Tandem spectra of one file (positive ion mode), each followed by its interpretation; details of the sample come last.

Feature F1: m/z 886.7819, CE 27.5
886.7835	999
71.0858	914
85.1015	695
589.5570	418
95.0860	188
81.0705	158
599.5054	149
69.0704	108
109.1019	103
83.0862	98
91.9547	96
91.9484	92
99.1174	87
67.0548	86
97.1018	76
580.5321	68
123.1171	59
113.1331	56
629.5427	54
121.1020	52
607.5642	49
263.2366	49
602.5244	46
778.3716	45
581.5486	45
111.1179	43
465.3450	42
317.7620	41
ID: Ion formula C54H105NNaO6+; adduct and structure open. This ion alone may not settle the call. Retention time: 21.4 min.
Peaks: 67.0548: C5H7+; 69.0704: C5H9+; 71.0858: C5H11+; 81.0705: C6H9+; 83.0862: C6H11+; 85.1015: C6H13+; 95.0860: C7H11+; 97.1018: C7H13+; 99.1174: C7H15+; 109.1019: C8H13+; 111.1179: C8H15+; 113.1331: C8H17+; 121.1020: C9H13+; 123.1171: C9H15+; 581.5486: C37H73O4+; 599.5054: C37H68NaO4+; 886.7835: C54H105NNaO6+ precursor

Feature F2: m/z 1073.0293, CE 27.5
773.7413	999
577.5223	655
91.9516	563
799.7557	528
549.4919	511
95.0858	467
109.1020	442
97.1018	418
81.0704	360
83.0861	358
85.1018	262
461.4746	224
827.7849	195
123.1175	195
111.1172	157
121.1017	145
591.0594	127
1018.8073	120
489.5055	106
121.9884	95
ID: Likely formula C69H130O6 ([M+NH4]+, ion C69H134NO6+). Retention time: 23.1 min.
Peaks: 81.0704: C6H9+; 83.0861: C6H11+; 85.1018: C6H13+; 95.0858: C7H11+; 97.1018: C7H13+; 109.1020: C8H13+; 111.1172: C8H15+; 121.1017: C9H13+; 123.1175: C9H15+; 461.4746: C32H61O+; 489.5055: C34H65O+; 773.7413: C51H97O4+; 799.7557: C53H99O4+; 827.7849: C55H103O4+

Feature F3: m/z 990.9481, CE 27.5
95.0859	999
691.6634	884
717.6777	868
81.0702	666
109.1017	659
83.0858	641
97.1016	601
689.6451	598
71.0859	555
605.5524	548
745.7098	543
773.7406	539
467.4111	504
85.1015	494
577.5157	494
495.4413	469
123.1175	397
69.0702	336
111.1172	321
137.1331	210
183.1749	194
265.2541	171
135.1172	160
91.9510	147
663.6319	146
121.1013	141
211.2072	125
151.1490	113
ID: Level 3: TG 60:1 | C63H120O6 | [M+NH4]+. Retention time: 22.5 min.
Peaks: 69.0702: C5H9+; 71.0859: C5H11+; 81.0702: C6H9+; 83.0858: C6H11+; 85.1015: C6H13+; 95.0859: C7H11+; 97.1016: C7H13+; 109.1017: C8H13+; 111.1172: C8H15+; 121.1013: C9H13+; 123.1175: C9H15+; 135.1172: C10H15+; 137.1331: C10H17+; 151.1490: C11H19+; 183.1749: C12H23O+; 211.2072: C14H27O+; 265.2541: C18H33O+; 467.4111: C29H55O4+; 495.4413: C31H59O4+; 605.5524: C39H73O4+; 663.6319: C43H83O4+; 689.6451: C45H85O4+; 691.6634: C45H87O4+; 717.6777: C47H89O4+; 745.7098: C49H93O4+; 773.7406: C51H97O4+

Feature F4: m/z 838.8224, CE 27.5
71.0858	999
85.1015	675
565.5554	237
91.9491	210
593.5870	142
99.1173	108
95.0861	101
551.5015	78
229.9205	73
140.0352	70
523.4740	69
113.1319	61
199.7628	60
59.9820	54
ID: Tentative composition C53H108NO5+. Retention time: 22.0 min.
Peaks: 71.0858: C5H11+; 85.1015: C6H13+; 95.0861: C7H11+; 99.1173: C7H15+; 113.1319: C8H17+; 565.5554: C37H73O3+; 593.5870: C39H77O3+

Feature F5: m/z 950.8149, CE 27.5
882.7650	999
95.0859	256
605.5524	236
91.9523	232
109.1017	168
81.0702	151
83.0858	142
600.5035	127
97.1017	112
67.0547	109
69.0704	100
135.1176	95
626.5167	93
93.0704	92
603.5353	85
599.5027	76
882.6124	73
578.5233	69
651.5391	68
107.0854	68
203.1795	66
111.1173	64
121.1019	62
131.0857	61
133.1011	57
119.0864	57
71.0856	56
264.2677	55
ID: Ion formula C59H109NNaO6+; adduct and structure open. This ion alone may not settle the call. Retention time: 21.1 min.
Peaks: 67.0547: C5H7+; 69.0704: C5H9+; 71.0856: C5H11+; 81.0702: C6H9+; 83.0858: C6H11+; 93.0704: C7H9+; 95.0859: C7H11+; 97.1017: C7H13+; 107.0854: C8H11+; 109.1017: C8H13+; 111.1173: C8H15+; 119.0864: C9H11+; 121.1019: C9H13+; 131.0857: C10H11+; 133.1011: C10H13+; 135.1176: C10H15+; 203.1795: C15H23+; 600.5035: C38H66NO4+; 651.5391: C41H72NaO4+

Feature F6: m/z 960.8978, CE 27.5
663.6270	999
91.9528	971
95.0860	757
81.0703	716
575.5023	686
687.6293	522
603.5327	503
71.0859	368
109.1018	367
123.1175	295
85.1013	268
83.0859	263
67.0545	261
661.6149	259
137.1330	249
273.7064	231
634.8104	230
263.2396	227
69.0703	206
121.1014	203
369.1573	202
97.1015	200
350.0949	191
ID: Ion formula C61H118NO6+; adduct and structure open. Class: Glycerolipids. Retention time: 22.2 min.
Peaks: 67.0545: C5H7+; 69.0703: C5H9+; 71.0859: C5H11+; 81.0703: C6H9+; 83.0859: C6H11+; 85.1013: C6H13+; 95.0860: C7H11+; 97.1015: C7H13+; 109.1018: C8H13+; 121.1014: C9H13+; 123.1175: C9H15+; 137.1330: C10H17+; 263.2396: C18H31O+; 575.5023: C37H67O4+; 603.5327: C39H71O4+; 661.6149: C43H81O4+; 663.6270: C43H83O4+; 687.6293: C45H83O4+

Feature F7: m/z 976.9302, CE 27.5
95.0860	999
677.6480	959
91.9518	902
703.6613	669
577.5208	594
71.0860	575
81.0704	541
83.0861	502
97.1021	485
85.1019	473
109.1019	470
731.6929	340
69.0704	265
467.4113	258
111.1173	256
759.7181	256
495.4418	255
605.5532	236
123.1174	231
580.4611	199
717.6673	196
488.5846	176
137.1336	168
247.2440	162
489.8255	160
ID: Ion formula C62H122NO6+; adduct and structure open. Class: Glycerolipids. Retention time: 22.5 min.
Peaks: 69.0704: C5H9+; 71.0860: C5H11+; 81.0704: C6H9+; 83.0861: C6H11+; 85.1019: C6H13+; 95.0860: C7H11+; 97.1021: C7H13+; 109.1019: C8H13+; 111.1173: C8H15+; 123.1174: C9H15+; 137.1336: C10H17+; 247.2440: C18H31+; 467.4113: C29H55O4+; 495.4418: C31H59O4+; 577.5208: C37H69O4+; 605.5532: C39H73O4+; 677.6480: C44H85O4+; 703.6613: C46H87O4+; 717.6673: C46H87NO4+•; 731.6929: C48H91O4+; 759.7181: C49H93NO4+•

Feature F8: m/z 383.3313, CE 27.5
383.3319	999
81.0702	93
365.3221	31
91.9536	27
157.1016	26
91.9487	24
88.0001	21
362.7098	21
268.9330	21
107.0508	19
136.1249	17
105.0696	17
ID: Ion formula C27H43O+; adduct and structure open. Class: Steroids and steroid derivatives. Retention time: 26.0 min.
Peaks: 81.0702: C6H9+; 105.0696: C8H9+; 157.1016: C12H13+; 365.3221: C27H41+ loss of H2O; 383.3319: C27H43O+ precursor
Chance of each structure: 7-Oxocholesterol, CC(C)CCCC(C)C1CCC2C3C(=O)C=C4CC(O)CCC4(C)C3CCC12C as [M+H-H2O]+, p=33%; CC(C)CCCC(C)C1CCC2C3=CC=C4CC(O)CCC4(C)C3=CCC21C as [M+H]+, p=12%; CC(C)CCCC(C)C1CCC2C3C(C=O)=C4C=CCCC4(C)C3CCC12C as [M+H]+, p=5%; CC(C)CCCC(C)C1CCC2C3CC(=O)C4=CC=CCC4(C)C3CCC12C as [M+H]+, p=3%; none of these, p=47%

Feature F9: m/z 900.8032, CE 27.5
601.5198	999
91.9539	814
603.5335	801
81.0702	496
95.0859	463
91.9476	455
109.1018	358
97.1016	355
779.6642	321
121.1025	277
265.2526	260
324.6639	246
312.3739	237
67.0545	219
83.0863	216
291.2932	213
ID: Ion formula C57H106NO6+; adduct and structure open. Class: Glycerolipids. Retention time: 22.3 min.
Peaks: 67.0545: C5H7+; 81.0702: C6H9+; 83.0863: C6H11+; 95.0859: C7H11+; 97.1016: C7H13+; 109.1018: C8H13+; 121.1025: C9H13+; 265.2526: C18H33O+; 601.5198: C39H69O4+; 603.5335: C39H71O4+

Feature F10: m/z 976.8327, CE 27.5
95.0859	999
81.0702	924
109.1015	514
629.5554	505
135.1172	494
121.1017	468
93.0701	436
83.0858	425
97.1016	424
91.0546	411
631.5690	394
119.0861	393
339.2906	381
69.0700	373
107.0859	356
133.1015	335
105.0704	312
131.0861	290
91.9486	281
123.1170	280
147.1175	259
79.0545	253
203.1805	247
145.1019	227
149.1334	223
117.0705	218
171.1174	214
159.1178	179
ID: Ion formula C63H110NO6+; adduct and structure open. Class: Glycerolipids. Retention time: 20.9 min.
Peaks: 69.0700: C5H9+; 79.0545: C6H7+; 81.0702: C6H9+; 83.0858: C6H11+; 91.0546: C7H7+; 93.0701: C7H9+; 95.0859: C7H11+; 97.1016: C7H13+; 105.0704: C8H9+; 107.0859: C8H11+; 109.1015: C8H13+; 117.0705: C9H9+; 119.0861: C9H11+; 121.1017: C9H13+; 123.1170: C9H15+; 131.0861: C10H11+; 133.1015: C10H13+; 135.1172: C10H15+; 145.1019: C11H13+; 147.1175: C11H15+; 149.1334: C11H17+; 159.1178: C12H15+; 171.1174: C13H15+; 203.1805: C15H23+; 339.2906: C21H39O3+; 631.5690: C41H75O4+

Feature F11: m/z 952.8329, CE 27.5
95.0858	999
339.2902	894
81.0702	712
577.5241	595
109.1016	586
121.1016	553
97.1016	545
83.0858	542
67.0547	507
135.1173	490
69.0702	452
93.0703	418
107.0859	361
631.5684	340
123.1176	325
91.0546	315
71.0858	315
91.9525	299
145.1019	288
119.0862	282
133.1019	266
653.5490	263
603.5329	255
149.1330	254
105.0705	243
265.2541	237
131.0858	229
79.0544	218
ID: Ion formula C61H110NO6+; adduct and structure open. Class: Glycerolipids. Retention time: 21.1 min.
Peaks: 67.0547: C5H7+; 69.0702: C5H9+; 71.0858: C5H11+; 79.0544: C6H7+; 81.0702: C6H9+; 83.0858: C6H11+; 91.0546: C7H7+; 93.0703: C7H9+; 95.0858: C7H11+; 97.1016: C7H13+; 105.0705: C8H9+; 107.0859: C8H11+; 109.1016: C8H13+; 119.0862: C9H11+; 121.1016: C9H13+; 123.1176: C9H15+; 131.0858: C10H11+; 133.1019: C10H13+; 135.1173: C10H15+; 145.1019: C11H13+; 149.1330: C11H17+; 265.2541: C18H33O+; 339.2902: C21H39O3+; 603.5329: C39H71O4+; 631.5684: C41H75O4+; 653.5490: C43H73O4+

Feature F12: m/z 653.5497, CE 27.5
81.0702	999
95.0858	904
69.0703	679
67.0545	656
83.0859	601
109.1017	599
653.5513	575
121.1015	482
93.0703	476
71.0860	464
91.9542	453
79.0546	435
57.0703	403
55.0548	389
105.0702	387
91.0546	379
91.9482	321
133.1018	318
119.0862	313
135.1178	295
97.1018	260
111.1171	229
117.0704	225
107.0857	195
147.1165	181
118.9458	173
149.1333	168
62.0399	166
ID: Ion formula C41H74NaO4+; adduct and structure open. This ion alone may not settle the call. Retention time: 21.0 min.
Peaks: 55.0548: C4H7+; 57.0703: C4H9+; 67.0545: C5H7+; 69.0703: C5H9+; 71.0860: C5H11+; 79.0546: C6H7+; 81.0702: C6H9+; 83.0859: C6H11+; 91.0546: C7H7+; 93.0703: C7H9+; 95.0858: C7H11+; 97.1018: C7H13+; 105.0702: C8H9+; 107.0857: C8H11+; 109.1017: C8H13+; 111.1171: C8H15+; 117.0704: C9H9+; 119.0862: C9H11+; 121.1015: C9H13+; 133.1018: C10H13+; 135.1178: C10H15+; 147.1165: C11H15+; 149.1333: C11H17+; 653.5513: C41H74NaO4+ precursor

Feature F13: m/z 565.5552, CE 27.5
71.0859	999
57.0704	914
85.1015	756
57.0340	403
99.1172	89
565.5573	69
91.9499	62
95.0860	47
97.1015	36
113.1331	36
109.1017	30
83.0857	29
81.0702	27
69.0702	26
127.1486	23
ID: Level 4: C37H73O3+. Retention time: 22.0 min.
Peaks: 57.0340: C3H5O+; 57.0704: C4H9+; 71.0859: C5H11+; 85.1015: C6H13+; 95.0860: C7H11+; 99.1172: C7H15+; 565.5573: C37H73O3+ precursor

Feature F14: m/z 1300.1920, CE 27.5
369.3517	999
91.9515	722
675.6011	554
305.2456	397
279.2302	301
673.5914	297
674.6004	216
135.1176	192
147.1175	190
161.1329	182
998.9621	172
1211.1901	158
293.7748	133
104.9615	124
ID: CCCCCCCCCCCCCCCCC(=O)OC1CCC2(C)C(=CCC3C2CCC2(C)C(C(C)CCCC(C)C)CCC32)C1 or a close isomer (C44H78O2, [2M+Na]+). This ion alone may not settle the call. Retention time: 22.2 min.
Peaks: 135.1176: C10H15+; 147.1175: C11H15+; 161.1329: C12H17+; 279.2302: C16H32NaO2+; 305.2456: C18H34NaO2+

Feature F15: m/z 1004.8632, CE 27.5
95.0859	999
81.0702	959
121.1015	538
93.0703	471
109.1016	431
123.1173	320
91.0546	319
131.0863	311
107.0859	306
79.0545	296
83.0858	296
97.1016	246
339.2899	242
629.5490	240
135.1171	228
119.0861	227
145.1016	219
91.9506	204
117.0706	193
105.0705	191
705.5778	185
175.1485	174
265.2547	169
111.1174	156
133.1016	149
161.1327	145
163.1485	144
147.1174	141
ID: Likely formula C65H110O6 ([M+NH4]+, ion C65H114NO6+). Class: Glycerolipids. Retention time: 21.0 min.
Peaks: 79.0545: C6H7+; 81.0702: C6H9+; 83.0858: C6H11+; 91.0546: C7H7+; 93.0703: C7H9+; 95.0859: C7H11+; 97.1016: C7H13+; 105.0705: C8H9+; 107.0859: C8H11+; 109.1016: C8H13+; 111.1174: C8H15+; 117.0706: C9H9+; 119.0861: C9H11+; 121.1015: C9H13+; 123.1173: C9H15+; 131.0863: C10H11+; 133.1016: C10H13+; 135.1171: C10H15+; 145.1016: C11H13+; 147.1174: C11H15+; 161.1327: C12H17+; 163.1485: C12H19+; 175.1485: C13H19+; 265.2547: C18H33O+; 339.2899: C21H39O3+; 629.5490: C41H73O4+

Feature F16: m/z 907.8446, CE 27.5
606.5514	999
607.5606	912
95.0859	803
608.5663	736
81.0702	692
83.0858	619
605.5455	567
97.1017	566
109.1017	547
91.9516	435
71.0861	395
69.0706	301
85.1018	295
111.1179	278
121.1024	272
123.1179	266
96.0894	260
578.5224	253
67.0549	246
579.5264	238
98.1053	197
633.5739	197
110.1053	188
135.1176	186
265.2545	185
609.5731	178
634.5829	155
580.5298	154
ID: Ion formula C56H111N2O6+; adduct and structure open. This ion alone may not settle the call. Retention time: 21.5 min.
Peaks: 67.0549: C5H7+; 69.0706: C5H9+; 71.0861: C5H11+; 81.0702: C6H9+; 83.0858: C6H11+; 85.1018: C6H13+; 95.0859: C7H11+; 97.1017: C7H13+; 109.1017: C8H13+; 111.1179: C8H15+; 121.1024: C9H13+; 123.1179: C9H15+; 135.1176: C10H15+; 265.2545: C18H33O+; 580.5298: C36H70NO4+; 605.5455: C34H73N2O6+; 606.5514: C38H72NO4+; 608.5663: C38H74NO4+; 633.5739: C40H75NO4+•; 634.5829: C40H76NO4+

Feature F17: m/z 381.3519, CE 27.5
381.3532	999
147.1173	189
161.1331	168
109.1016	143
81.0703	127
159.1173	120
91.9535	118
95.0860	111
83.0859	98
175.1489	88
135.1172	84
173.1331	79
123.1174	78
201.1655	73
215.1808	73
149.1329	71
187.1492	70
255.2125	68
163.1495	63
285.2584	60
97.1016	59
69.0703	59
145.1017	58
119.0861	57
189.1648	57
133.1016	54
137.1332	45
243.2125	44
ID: Ion formula C28H45+; adduct and structure open. Class: Steroids and steroid derivatives. Retention time: 21.3 min.
Peaks: 69.0703: C5H9+; 81.0703: C6H9+; 83.0859: C6H11+; 95.0860: C7H11+; 97.1016: C7H13+; 109.1016: C8H13+; 119.0861: C9H11+; 123.1174: C9H15+; 133.1016: C10H13+; 135.1172: C10H15+; 137.1332: C10H17+; 145.1017: C11H13+; 147.1173: C11H15+; 149.1329: C11H17+; 159.1173: C12H15+; 161.1331: C12H17+; 163.1495: C12H19+; 173.1331: C13H17+; 175.1489: C13H19+; 187.1492: C14H19+ loss of C14H26; 189.1648: C14H21+ loss of C14H24; 201.1655: C15H21+ loss of C13H24; 215.1808: C16H23+ loss of C12H22; 243.2125: C18H27+ loss of C10H18; 255.2125: C19H27+ loss of C9H18; 285.2584: C21H33+ loss of C7H12; 381.3532: C28H45+ precursor

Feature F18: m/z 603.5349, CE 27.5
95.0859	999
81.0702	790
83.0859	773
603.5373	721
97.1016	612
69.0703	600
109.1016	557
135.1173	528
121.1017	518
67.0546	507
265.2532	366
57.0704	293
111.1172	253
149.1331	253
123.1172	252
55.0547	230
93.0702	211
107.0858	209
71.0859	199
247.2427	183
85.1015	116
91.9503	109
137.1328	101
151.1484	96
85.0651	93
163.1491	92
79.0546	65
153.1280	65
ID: Likely formula C39H72O5 ([M+H-H2O]+, ion C39H71O4+). Class: Glycerolipids. Retention time: 21.4 min.
Peaks: 55.0547: C4H7+; 57.0704: C4H9+; 67.0546: C5H7+; 69.0703: C5H9+; 71.0859: C5H11+; 79.0546: C6H7+; 81.0702: C6H9+; 83.0859: C6H11+; 85.0651: C5H9O+; 85.1015: C6H13+; 93.0702: C7H9+; 95.0859: C7H11+; 97.1016: C7H13+; 107.0858: C8H11+; 109.1016: C8H13+; 111.1172: C8H15+; 121.1017: C9H13+; 123.1172: C9H15+; 135.1173: C10H15+; 137.1328: C10H17+; 149.1331: C11H17+; 151.1484: C11H19+; 153.1280: C10H17O+; 163.1491: C12H19+; 247.2427: C18H31+; 265.2532: C18H33O+; 603.5373: C39H71O4+ precursor

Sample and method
MS platform: Thermo Q Exactive Orbitrap
Run type: pooled QC
This injection: chromatography: Reversed phase; Thermo Acclaim C30 (150 x 2.1mm,3um); material: Blood (plasma)
Title: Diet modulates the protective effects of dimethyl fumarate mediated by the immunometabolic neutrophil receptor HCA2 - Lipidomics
